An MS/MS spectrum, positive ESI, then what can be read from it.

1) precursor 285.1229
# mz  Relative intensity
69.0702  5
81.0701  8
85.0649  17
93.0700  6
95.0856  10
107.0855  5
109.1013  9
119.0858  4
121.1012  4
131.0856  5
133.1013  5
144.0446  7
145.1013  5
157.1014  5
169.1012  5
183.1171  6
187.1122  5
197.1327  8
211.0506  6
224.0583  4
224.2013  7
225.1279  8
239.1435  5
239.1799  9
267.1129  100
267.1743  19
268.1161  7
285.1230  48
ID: C16H17N2O3+; most likely C16H16N2O3 as [M+H]+. No structure assigned. (p = 0.83). It comes off at 212 s.
Candidates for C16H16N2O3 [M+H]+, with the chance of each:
CC(C)Cc1nc(C(=O)O)c(-c2c[nH]c3ccccc23)o1, p=0.43
other, p=0.57

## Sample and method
Source given for the study: environmental samples
Instrument: Q Exactive
Preparation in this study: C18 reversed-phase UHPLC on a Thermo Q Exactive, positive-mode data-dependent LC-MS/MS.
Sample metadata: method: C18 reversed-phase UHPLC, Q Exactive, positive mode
Project: EMP 500 Metabolomics
